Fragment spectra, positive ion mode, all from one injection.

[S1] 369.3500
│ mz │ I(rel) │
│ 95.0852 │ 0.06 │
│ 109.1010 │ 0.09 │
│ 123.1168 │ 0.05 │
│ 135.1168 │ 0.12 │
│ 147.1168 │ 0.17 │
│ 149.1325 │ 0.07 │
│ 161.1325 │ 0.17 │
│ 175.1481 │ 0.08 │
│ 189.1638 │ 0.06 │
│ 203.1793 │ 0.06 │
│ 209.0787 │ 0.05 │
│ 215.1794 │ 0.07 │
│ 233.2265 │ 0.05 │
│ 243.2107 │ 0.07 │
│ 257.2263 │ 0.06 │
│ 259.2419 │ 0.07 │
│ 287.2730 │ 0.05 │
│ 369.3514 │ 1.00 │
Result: The ion is C27H45+. Estimated probability 1.00. RT = 30.4 min.
Peak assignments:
  95.0852 C7H11+
  109.1010 C8H13+
  123.1168 C9H15+
  135.1168 C10H15+
  147.1168 C11H15+
  149.1325 C11H17+
  161.1325 C12H17+
  175.1481 C13H19+
  189.1638 C14H21+
  203.1793 C15H23+
  215.1794 C16H23+
  233.2265 C17H29+
  243.2107 C18H27+
  257.2263 C19H29+
  259.2419 C19H31+
  287.2730 C21H35+ (loss of C6H10)
  369.3514 C27H45+ (precursor)

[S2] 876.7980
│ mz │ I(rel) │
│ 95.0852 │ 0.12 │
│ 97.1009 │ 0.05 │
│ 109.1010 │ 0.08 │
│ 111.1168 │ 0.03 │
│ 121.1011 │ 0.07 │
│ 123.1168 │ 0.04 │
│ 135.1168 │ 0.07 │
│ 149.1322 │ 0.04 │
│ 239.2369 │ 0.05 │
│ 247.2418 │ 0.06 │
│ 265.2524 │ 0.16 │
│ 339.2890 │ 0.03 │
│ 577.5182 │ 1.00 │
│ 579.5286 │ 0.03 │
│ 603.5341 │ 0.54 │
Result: triacylglycerol; TG 52:2; C55H102O6; [M+NH4]+. RT = 29.2 min.
Peak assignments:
  95.0852 C7H11+
  97.1009 C7H13+
  109.1010 C8H13+
  121.1011 C9H13+
  135.1168 C10H15+
  239.2369 C16H31O+
  247.2418 C18H31+
  265.2524 C18H33O+
  577.5182 C37H69O4+
  603.5341 C39H71O4+

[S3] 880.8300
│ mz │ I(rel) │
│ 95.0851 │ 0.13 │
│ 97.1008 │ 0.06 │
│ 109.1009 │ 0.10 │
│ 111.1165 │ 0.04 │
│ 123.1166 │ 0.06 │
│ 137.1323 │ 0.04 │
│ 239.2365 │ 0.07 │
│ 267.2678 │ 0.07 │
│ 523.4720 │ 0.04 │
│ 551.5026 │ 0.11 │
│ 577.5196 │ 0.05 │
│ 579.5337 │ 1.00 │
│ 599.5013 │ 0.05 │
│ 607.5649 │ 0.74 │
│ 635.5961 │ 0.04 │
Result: Level 3: TG 52:0 | C55H106O6 | [M+NH4]+. RT = 29.2 min.
Peak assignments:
  95.0851 C7H11+
  97.1008 C7H13+
  109.1009 C8H13+
  123.1166 C9H15+
  239.2365 C16H31O+
  267.2678 C18H35O+
  523.4720 C33H63O4+
  551.5026 C35H67O4+
  579.5337 C37H71O4+
  607.5649 C39H75O4+

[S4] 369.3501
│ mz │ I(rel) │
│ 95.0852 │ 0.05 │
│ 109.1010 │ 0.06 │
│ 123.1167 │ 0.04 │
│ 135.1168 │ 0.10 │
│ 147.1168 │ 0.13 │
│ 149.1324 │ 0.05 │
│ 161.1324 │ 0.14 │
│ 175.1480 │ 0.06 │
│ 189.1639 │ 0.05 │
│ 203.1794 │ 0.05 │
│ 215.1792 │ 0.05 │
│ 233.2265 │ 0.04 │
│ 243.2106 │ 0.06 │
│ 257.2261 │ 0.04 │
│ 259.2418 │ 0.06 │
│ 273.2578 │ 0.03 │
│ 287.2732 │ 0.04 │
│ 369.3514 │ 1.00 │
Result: The ion is C27H45+. Class: Steroids and steroid derivatives. Estimated probability 1.00. RT = 29.5 min.
Peak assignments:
  95.0852 C7H11+
  109.1010 C8H13+
  123.1167 C9H15+
  135.1168 C10H15+
  147.1168 C11H15+
  149.1324 C11H17+
  161.1324 C12H17+
  175.1480 C13H19+
  189.1639 C14H21+
  203.1794 C15H23+
  215.1792 C16H23+
  233.2265 C17H29+
  243.2106 C18H27+
  257.2261 C19H29+
  259.2418 C19H31+
  273.2578 C20H33+ (loss of C7H12)
  287.2732 C21H35+ (loss of C6H10)
  369.3514 C27H45+ (precursor)

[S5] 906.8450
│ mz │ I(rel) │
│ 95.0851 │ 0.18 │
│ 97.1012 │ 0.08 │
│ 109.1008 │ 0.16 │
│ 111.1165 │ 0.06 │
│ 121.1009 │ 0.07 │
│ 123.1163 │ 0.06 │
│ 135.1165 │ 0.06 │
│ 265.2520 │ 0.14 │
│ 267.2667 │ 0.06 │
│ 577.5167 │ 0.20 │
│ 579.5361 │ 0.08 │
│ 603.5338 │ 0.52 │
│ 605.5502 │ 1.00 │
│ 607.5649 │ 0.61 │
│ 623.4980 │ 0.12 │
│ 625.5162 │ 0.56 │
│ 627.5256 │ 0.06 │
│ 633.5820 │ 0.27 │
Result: triacylglycerol; TG 54:1; C57H108O6; [M+NH4]+. RT = 29.1 min.
Peak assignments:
  95.0851 C7H11+
  97.1012 C7H13+
  109.1008 C8H13+
  111.1165 C8H15+
  121.1009 C9H13+
  123.1163 C9H15+
  135.1165 C10H15+
  265.2520 C18H33O+
  267.2667 C18H35O+
  577.5167 C37H69O4+
  579.5361 C37H71O4+
  605.5502 C39H73O4+
  607.5649 C39H75O4+
  633.5820 C41H77O4+

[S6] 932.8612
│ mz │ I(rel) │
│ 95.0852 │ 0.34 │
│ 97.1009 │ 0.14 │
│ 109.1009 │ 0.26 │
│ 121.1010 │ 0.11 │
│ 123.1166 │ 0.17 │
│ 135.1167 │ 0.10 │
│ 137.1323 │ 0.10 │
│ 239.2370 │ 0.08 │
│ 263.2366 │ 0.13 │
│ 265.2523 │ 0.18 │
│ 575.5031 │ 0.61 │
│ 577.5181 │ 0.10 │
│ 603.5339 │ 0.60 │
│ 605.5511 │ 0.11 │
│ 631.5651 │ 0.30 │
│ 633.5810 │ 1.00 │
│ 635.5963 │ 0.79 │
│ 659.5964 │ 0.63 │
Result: [M+NH4]+ of TG 56:2, C59H110O6 (rule-based lipid annotation). RT = 29.3 min.
Peak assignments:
  95.0852 C7H11+
  97.1009 C7H13+
  109.1009 C8H13+
  121.1010 C9H13+
  123.1166 C9H15+
  135.1167 C10H15+
  137.1323 C10H17+
  239.2370 C16H31O+
  263.2366 C18H31O+
  265.2523 C18H33O+
  575.5031 C37H67O4+
  577.5181 C37H69O4+
  603.5339 C39H71O4+
  605.5511 C39H73O4+
  631.5651 C41H75O4+
  633.5810 C41H77O4+
  635.5963 C41H79O4+
  659.5964 C43H79O4+

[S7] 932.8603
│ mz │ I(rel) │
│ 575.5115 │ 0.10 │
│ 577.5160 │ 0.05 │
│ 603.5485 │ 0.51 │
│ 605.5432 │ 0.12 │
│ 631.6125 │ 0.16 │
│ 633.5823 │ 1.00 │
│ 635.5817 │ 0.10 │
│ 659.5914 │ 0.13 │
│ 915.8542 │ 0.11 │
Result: [M+NH4]+ of TG 56:2, C59H110O6 (rule-based lipid annotation). RT = 29.2 min.
Peak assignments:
  577.5160 C37H69O4+
  633.5823 C41H77O4+

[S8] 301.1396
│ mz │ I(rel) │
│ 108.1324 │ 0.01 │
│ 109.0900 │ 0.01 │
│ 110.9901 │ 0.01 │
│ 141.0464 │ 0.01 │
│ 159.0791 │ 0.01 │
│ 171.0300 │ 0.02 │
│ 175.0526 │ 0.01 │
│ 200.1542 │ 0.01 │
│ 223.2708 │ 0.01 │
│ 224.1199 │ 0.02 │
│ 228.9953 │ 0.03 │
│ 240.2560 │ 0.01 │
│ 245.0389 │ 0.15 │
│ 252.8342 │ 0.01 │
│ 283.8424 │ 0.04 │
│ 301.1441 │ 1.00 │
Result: Unknown. RT = 29.8 min

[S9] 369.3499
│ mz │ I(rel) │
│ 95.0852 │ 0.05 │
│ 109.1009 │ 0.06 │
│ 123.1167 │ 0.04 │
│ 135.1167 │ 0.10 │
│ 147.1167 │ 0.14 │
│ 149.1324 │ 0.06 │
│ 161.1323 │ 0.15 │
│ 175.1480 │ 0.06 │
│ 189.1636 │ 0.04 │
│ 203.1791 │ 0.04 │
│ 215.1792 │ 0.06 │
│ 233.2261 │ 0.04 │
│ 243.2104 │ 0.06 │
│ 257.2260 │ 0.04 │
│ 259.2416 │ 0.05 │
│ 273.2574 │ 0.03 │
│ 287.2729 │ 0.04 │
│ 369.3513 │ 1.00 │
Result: The ion is C27H45+. Class: Steroids and steroid derivatives. Estimated probability 1.00. RT = 29.0 min.
Peak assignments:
  95.0852 C7H11+
  109.1009 C8H13+
  123.1167 C9H15+
  135.1167 C10H15+
  147.1167 C11H15+
  149.1324 C11H17+
  161.1323 C12H17+
  175.1480 C13H19+
  189.1636 C14H21+
  203.1791 C15H23+
  215.1792 C16H23+
  233.2261 C17H29+
  243.2104 C18H27+
  257.2260 C19H29+
  259.2416 C19H31+
  273.2574 C20H33+ (loss of C7H12)
  287.2729 C21H35+ (loss of C6H10)
  369.3513 C27H45+ (precursor)

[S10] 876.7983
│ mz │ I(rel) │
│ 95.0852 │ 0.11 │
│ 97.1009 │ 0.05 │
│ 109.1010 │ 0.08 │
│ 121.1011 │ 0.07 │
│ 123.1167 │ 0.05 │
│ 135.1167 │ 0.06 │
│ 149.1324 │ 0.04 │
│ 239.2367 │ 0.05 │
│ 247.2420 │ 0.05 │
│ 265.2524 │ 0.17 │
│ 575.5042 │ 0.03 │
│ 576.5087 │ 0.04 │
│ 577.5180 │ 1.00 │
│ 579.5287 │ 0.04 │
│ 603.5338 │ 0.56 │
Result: Level 3: TG 52:2 | C55H102O6 | [M+NH4]+. RT = 29.6 min.
Peak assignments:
  95.0852 C7H11+
  97.1009 C7H13+
  109.1010 C8H13+
  121.1011 C9H13+
  123.1167 C9H15+
  135.1167 C10H15+
  239.2367 C16H31O+
  247.2420 C18H31+
  265.2524 C18H33O+
  577.5180 C37H69O4+
  603.5338 C39H71O4+

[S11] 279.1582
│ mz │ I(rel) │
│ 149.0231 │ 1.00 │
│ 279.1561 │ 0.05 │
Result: Likely formula C16H22O4 ([M+H]+, ion C16H23O4+). Estimated probability 0.93. RT = 33.8 min.
Possible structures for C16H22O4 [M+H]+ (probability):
  0.18 Dibutyl phthalate, CCCCOC(=O)c1ccccc1C(=O)OCCCC
  0.07 Octyl hydrogen phthalate, CCCCCCCCOC(=O)c1ccccc1C(=O)O
  0.06 Diisobutyl phthalate, CC(C)COC(=O)c1ccccc1C(=O)OCC(C)C
  0.69 not listed
Peak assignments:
  149.0231 C8H5O3+
  279.1561 C16H23O4+ (precursor)

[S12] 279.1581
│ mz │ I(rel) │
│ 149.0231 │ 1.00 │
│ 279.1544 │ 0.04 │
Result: Likely formula C16H22O4 ([M+H]+, ion C16H23O4+). Estimated probability 0.92. RT = 31.8 min.
Possible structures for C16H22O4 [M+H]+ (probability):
  0.29 Dibutyl phthalate, CCCCOC(=O)c1ccccc1C(=O)OCCCC
  0.07 Octyl hydrogen phthalate, CCCCCCCCOC(=O)c1ccccc1C(=O)O
  0.06 Diisobutyl phthalate, CC(C)COC(=O)c1ccccc1C(=O)OCC(C)C
  0.58 not listed
Peak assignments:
  149.0231 C8H5O3+

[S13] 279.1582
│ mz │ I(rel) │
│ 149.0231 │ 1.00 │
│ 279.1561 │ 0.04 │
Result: Likely formula C16H22O4 ([M+H]+, ion C16H23O4+). Class: Benzene and substituted derivatives. Estimated probability 0.96. RT = 31.4 min.
Possible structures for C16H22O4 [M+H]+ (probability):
  0.30 Dibutyl phthalate, CCCCOC(=O)c1ccccc1C(=O)OCCCC
  0.06 Octyl hydrogen phthalate, CCCCCCCCOC(=O)c1ccccc1C(=O)O
  0.05 Diisobutyl phthalate, CC(C)COC(=O)c1ccccc1C(=O)OCC(C)C
  0.59 not listed
Peak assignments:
  149.0231 C8H5O3+
  279.1561 C16H23O4+ (precursor)

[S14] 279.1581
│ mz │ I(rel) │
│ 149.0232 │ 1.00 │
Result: Likely formula C16H22O4 ([M+H]+, ion C16H23O4+). Class: Benzene and substituted derivatives. Estimated probability 0.91. RT = 32.7 min.
Possible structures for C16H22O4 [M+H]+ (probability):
  0.28 Octyl hydrogen phthalate, CCCCCCCCOC(=O)c1ccccc1C(=O)O
  0.07 Dibutyl phthalate, CCCCOC(=O)c1ccccc1C(=O)OCCCC
  0.06 Diisobutyl phthalate, CC(C)COC(=O)c1ccccc1C(=O)OCC(C)C
  0.59 not listed
Peak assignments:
  149.0232 C8H5O3+

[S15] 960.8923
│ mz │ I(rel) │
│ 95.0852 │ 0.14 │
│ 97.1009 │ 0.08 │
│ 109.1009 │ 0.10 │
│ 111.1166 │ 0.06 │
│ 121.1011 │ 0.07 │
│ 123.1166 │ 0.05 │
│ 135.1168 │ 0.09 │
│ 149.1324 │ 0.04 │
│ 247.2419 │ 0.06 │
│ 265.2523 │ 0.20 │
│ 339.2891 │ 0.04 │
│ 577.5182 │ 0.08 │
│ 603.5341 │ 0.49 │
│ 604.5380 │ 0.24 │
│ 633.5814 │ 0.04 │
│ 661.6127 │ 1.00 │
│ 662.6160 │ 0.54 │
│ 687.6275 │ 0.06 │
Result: Level 3: TG 58:2 | C61H114O6 | [M+NH4]+. RT = 29.7 min.
Peak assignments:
  95.0852 C7H11+
  97.1009 C7H13+
  109.1009 C8H13+
  111.1166 C8H15+
  121.1011 C9H13+
  123.1166 C9H15+
  135.1168 C10H15+
  149.1324 C11H17+
  247.2419 C18H31+
  265.2523 C18H33O+
  577.5182 C37H69O4+
  603.5341 C39H71O4+
  633.5814 C41H77O4+
  661.6127 C43H81O4+
  687.6275 C45H83O4+

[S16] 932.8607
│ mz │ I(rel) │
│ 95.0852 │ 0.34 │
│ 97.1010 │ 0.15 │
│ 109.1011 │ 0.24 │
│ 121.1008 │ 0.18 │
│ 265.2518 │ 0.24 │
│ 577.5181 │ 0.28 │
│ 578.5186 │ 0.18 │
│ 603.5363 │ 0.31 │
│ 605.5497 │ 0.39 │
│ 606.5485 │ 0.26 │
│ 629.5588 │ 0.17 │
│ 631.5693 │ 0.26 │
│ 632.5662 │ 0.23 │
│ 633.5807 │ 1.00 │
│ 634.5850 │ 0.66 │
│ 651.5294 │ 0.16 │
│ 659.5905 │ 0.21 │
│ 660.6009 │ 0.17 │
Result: [M+NH4]+ of TG 56:2, C59H110O6 (rule-based lipid annotation). RT = 29.1 min.
Peak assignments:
  95.0852 C7H11+
  97.1010 C7H13+
  109.1011 C8H13+
  121.1008 C9H13+
  265.2518 C18H33O+
  577.5181 C37H69O4+
  603.5363 C39H71O4+
  605.5497 C39H73O4+
  633.5807 C41H77O4+

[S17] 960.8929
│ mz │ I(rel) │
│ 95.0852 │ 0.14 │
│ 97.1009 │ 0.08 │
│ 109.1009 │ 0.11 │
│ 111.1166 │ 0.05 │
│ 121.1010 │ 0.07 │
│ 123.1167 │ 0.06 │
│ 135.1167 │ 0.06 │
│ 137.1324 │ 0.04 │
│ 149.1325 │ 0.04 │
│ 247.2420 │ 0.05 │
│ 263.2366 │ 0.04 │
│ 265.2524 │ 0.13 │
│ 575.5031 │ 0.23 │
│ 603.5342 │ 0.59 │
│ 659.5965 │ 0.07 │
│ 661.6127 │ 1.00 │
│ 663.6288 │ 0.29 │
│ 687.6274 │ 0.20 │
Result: Level 3: TG 58:2 | C61H114O6 | [M+NH4]+. RT = 29.9 min.
Peak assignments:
  95.0852 C7H11+
  97.1009 C7H13+
  109.1009 C8H13+
  111.1166 C8H15+
  121.1010 C9H13+
  123.1167 C9H15+
  135.1167 C10H15+
  247.2420 C18H31+
  263.2366 C18H31O+
  265.2524 C18H33O+
  575.5031 C37H67O4+
  603.5342 C39H71O4+
  659.5965 C43H79O4+
  661.6127 C43H81O4+
  663.6288 C43H83O4+
  687.6274 C45H83O4+

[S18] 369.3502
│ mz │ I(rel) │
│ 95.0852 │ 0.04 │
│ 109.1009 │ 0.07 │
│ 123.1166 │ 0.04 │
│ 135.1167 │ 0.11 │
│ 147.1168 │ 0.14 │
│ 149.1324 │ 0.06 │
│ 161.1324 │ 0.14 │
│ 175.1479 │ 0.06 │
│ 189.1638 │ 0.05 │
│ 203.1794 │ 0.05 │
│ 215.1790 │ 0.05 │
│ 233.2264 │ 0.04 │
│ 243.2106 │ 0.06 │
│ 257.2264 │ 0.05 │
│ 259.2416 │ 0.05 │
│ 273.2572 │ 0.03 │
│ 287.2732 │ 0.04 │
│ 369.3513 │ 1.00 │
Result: The ion is C27H45+. Estimated probability 1.00. RT = 29.3 min.
Peak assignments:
  95.0852 C7H11+
  109.1009 C8H13+
  123.1166 C9H15+
  135.1167 C10H15+
  147.1168 C11H15+
  149.1324 C11H17+
  161.1324 C12H17+
  175.1479 C13H19+
  189.1638 C14H21+
  203.1794 C15H23+
  215.1790 C16H23+
  233.2264 C17H29+
  243.2106 C18H27+
  257.2264 C19H29+
  259.2416 C19H31+
  273.2572 C20H33+ (loss of C7H12)
  287.2732 C21H35+ (loss of C6H10)
  369.3513 C27H45+ (precursor)

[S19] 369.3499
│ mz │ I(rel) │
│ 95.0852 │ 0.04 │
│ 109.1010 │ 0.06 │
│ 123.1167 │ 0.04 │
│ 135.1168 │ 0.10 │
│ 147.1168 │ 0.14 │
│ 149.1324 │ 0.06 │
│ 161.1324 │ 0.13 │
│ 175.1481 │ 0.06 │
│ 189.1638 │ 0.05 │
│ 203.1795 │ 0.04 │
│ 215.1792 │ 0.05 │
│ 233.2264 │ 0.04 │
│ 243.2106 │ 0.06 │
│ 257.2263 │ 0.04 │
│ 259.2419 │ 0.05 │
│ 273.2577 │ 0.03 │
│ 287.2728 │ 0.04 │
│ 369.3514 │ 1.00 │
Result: The ion is C27H45+. Estimated probability 1.00. RT = 30.0 min.
Peak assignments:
  95.0852 C7H11+
  109.1010 C8H13+
  123.1167 C9H15+
  135.1168 C10H15+
  147.1168 C11H15+
  149.1324 C11H17+
  161.1324 C12H17+
  175.1481 C13H19+
  189.1638 C14H21+
  203.1795 C15H23+
  215.1792 C16H23+
  233.2264 C17H29+
  243.2106 C18H27+
  257.2263 C19H29+
  259.2419 C19H31+
  273.2577 C20H33+ (loss of C7H12)
  287.2728 C21H35+ (loss of C6H10)
  369.3514 C27H45+ (precursor)

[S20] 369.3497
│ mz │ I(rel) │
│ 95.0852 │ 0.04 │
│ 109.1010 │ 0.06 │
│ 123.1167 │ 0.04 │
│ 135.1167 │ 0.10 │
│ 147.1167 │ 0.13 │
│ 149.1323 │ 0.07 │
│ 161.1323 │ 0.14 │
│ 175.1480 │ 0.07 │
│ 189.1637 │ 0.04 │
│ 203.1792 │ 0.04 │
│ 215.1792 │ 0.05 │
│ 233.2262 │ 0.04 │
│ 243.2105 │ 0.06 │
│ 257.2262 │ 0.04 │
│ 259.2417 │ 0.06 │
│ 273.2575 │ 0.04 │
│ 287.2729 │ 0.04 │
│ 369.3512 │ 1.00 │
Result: The ion is C27H45+. Estimated probability 1.00. RT = 29.8 min.
Peak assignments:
  95.0852 C7H11+
  109.1010 C8H13+
  123.1167 C9H15+
  135.1167 C10H15+
  147.1167 C11H15+
  149.1323 C11H17+
  161.1323 C12H17+
  175.1480 C13H19+
  189.1637 C14H21+
  203.1792 C15H23+
  215.1792 C16H23+
  233.2262 C17H29+
  243.2105 C18H27+
  257.2262 C19H29+
  259.2417 C19H31+
  273.2575 C20H33+ (loss of C7H12)
  287.2729 C21H35+ (loss of C6H10)
  369.3512 C27H45+ (precursor)

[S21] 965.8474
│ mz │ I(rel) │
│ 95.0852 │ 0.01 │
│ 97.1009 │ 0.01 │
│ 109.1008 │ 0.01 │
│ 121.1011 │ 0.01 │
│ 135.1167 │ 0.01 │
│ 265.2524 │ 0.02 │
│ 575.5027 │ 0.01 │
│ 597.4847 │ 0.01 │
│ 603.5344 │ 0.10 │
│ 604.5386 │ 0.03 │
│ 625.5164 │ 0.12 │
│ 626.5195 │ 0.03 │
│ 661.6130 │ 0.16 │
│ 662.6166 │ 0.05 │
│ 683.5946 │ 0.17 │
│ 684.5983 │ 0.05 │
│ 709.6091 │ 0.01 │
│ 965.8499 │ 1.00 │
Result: Ion formula probably C61H114NaO6+. RT = 29.8 min.
Peak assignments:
  95.0852 C7H11+
  97.1009 C7H13+
  109.1008 C8H13+
  135.1167 C10H15+
  265.2524 C18H33O+
  597.4847 C37H66NaO4+
  603.5344 C39H71O4+
  625.5164 C39H70NaO4+
  661.6130 C43H81O4+
  965.8499 C61H114NaO6+ (precursor)

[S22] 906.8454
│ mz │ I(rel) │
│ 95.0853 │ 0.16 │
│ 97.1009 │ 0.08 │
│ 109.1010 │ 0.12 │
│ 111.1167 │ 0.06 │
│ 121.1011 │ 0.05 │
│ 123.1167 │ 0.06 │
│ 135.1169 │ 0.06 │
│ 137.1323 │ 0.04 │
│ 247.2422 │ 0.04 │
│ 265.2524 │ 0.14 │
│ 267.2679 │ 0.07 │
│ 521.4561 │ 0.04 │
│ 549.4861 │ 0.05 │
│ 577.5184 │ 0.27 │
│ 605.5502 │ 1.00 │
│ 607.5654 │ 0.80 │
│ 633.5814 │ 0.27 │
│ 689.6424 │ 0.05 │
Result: Level 3: TG 54:1 | C57H108O6 | [M+NH4]+. Only the total of carbons and double bonds is known. RT = 29.2 min.
Peak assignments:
  95.0853 C7H11+
  97.1009 C7H13+
  109.1010 C8H13+
  111.1167 C8H15+
  121.1011 C9H13+
  123.1167 C9H15+
  135.1169 C10H15+
  137.1323 C10H17+
  247.2422 C18H31+
  265.2524 C18H33O+
  267.2679 C18H35O+
  521.4561 C33H61O4+
  549.4861 C35H65O4+
  577.5184 C37H69O4+
  605.5502 C39H73O4+
  607.5654 C39H75O4+
  633.5814 C41H77O4+
  689.6424 C45H85O4+

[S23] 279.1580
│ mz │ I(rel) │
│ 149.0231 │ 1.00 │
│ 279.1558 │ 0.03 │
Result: Likely formula C16H22O4 ([M+H]+, ion C16H23O4+). Class: Benzene and substituted derivatives. Estimated probability 0.91. RT = 30.6 min.
Possible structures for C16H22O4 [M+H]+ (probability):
  0.29 Dibutyl phthalate, CCCCOC(=O)c1ccccc1C(=O)OCCCC
  0.07 Octyl hydrogen phthalate, CCCCCCCCOC(=O)c1ccccc1C(=O)O
  0.06 Diisobutyl phthalate, CC(C)COC(=O)c1ccccc1C(=O)OCC(C)C
  0.58 not listed
Peak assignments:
  149.0231 C8H5O3+
  279.1558 C16H23O4+ (precursor)

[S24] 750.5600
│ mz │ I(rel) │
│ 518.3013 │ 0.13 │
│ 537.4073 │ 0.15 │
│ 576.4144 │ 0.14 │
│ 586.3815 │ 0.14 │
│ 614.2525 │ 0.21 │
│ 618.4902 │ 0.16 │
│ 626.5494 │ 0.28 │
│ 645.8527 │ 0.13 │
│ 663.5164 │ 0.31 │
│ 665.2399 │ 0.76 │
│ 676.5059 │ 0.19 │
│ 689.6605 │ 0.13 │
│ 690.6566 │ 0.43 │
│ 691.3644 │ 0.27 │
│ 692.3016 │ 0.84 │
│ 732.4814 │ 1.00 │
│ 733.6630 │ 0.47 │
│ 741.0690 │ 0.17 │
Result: Unknown. RT = 32.4 min

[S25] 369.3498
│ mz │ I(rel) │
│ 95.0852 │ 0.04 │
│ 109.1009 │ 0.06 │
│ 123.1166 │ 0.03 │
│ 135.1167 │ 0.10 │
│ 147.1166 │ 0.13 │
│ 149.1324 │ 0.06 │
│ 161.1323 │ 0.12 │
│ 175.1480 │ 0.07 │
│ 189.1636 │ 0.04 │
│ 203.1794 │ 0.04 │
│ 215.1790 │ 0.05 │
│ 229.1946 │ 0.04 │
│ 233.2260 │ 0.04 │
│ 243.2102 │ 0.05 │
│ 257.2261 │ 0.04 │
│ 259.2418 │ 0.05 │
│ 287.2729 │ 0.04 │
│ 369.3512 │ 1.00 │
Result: The ion is C27H45+. Estimated probability 1.00. RT = 29.2 min.
Peak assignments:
  95.0852 C7H11+
  109.1009 C8H13+
  123.1166 C9H15+
  135.1167 C10H15+
  147.1166 C11H15+
  149.1324 C11H17+
  161.1323 C12H17+
  175.1480 C13H19+
  189.1636 C14H21+
  203.1794 C15H23+
  215.1790 C16H23+
  229.1946 C17H25+
  233.2260 C17H29+
  243.2102 C18H27+
  257.2261 C19H29+
  259.2418 C19H31+
  287.2729 C21H35+ (loss of C6H10)
  369.3512 C27H45+ (precursor)

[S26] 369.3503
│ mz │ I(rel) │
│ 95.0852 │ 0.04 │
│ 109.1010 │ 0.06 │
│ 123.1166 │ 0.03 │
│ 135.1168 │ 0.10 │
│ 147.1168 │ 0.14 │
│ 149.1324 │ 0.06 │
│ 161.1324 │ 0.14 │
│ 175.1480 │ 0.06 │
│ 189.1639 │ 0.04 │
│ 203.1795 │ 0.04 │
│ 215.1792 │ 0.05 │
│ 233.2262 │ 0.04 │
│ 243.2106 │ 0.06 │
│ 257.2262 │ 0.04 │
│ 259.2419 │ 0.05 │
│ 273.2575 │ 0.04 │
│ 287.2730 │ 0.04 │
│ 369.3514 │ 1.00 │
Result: The ion is C27H45+. Estimated probability 1.00. RT = 29.6 min.
Peak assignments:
  95.0852 C7H11+
  109.1010 C8H13+
  123.1166 C9H15+
  135.1168 C10H15+
  147.1168 C11H15+
  149.1324 C11H17+
  161.1324 C12H17+
  175.1480 C13H19+
  189.1639 C14H21+
  203.1795 C15H23+
  215.1792 C16H23+
  233.2262 C17H29+
  243.2106 C18H27+
  257.2262 C19H29+
  259.2419 C19H31+
  273.2575 C20H33+ (loss of C7H12)
  287.2730 C21H35+ (loss of C6H10)
  369.3514 C27H45+ (precursor)

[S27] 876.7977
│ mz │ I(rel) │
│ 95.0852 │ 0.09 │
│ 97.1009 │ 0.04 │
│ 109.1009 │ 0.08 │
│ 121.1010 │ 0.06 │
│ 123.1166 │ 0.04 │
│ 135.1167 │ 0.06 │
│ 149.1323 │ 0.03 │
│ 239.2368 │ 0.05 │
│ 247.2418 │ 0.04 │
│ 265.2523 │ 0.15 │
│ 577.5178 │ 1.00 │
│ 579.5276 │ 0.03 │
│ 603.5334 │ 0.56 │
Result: Lipid: TG 52:2 (C55H102O6, [M+NH4]+). RT = 29.4 min.
Peak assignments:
  95.0852 C7H11+
  109.1009 C8H13+
  121.1010 C9H13+
  135.1167 C10H15+
  239.2368 C16H31O+
  247.2418 C18H31+
  265.2523 C18H33O+
  577.5178 C37H69O4+
  603.5334 C39H71O4+

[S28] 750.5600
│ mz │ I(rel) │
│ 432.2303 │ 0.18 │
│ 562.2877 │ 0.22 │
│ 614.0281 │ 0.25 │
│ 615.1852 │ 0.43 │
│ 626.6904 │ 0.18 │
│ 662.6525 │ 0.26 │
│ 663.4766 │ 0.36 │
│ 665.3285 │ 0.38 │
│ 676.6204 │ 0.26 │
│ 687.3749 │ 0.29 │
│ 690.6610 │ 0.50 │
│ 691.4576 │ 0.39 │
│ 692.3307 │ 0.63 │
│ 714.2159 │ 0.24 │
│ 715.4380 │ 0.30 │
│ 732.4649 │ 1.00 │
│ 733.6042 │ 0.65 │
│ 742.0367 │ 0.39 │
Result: Unknown. RT = 31.0 min

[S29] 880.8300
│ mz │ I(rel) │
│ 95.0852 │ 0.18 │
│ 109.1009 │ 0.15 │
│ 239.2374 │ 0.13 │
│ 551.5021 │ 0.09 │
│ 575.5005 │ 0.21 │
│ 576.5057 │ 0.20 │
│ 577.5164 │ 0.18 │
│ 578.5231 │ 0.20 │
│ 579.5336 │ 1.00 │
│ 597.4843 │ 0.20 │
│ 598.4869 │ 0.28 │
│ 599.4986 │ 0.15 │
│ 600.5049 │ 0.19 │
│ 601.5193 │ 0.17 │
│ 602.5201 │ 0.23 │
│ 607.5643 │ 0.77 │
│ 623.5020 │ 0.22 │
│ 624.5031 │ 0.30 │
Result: [M+NH4]+ of TG 52:0, C55H106O6 (rule-based lipid annotation). RT = 29.3 min.
Peak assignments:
  95.0852 C7H11+
  109.1009 C8H13+
  239.2374 C16H31O+
  551.5021 C35H67O4+
  579.5336 C37H71O4+
  607.5643 C39H75O4+

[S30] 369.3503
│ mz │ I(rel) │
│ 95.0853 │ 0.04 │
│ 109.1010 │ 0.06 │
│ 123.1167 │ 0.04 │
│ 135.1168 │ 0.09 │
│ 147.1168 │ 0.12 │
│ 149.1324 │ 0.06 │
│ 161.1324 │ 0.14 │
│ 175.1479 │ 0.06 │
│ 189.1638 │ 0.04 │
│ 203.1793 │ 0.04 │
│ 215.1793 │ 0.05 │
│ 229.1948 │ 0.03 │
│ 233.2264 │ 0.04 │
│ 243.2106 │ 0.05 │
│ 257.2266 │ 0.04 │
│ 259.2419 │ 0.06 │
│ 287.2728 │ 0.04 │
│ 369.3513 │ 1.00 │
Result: The ion is C27H45+. Class: Steroids and steroid derivatives. Estimated probability 1.00. RT = 30.3 min.
Peak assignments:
  95.0853 C7H11+
  109.1010 C8H13+
  123.1167 C9H15+
  135.1168 C10H15+
  147.1168 C11H15+
  149.1324 C11H17+
  161.1324 C12H17+
  175.1479 C13H19+
  189.1638 C14H21+
  203.1793 C15H23+
  215.1793 C16H23+
  229.1948 C17H25+
  233.2264 C17H29+
  243.2106 C18H27+
  257.2266 C19H29+
  259.2419 C19H31+
  287.2728 C21H35+ (loss of C6H10)
  369.3513 C27H45+ (precursor)

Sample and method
Organism: Homo sapiens
Instrument: LTQ Velos ETD
Run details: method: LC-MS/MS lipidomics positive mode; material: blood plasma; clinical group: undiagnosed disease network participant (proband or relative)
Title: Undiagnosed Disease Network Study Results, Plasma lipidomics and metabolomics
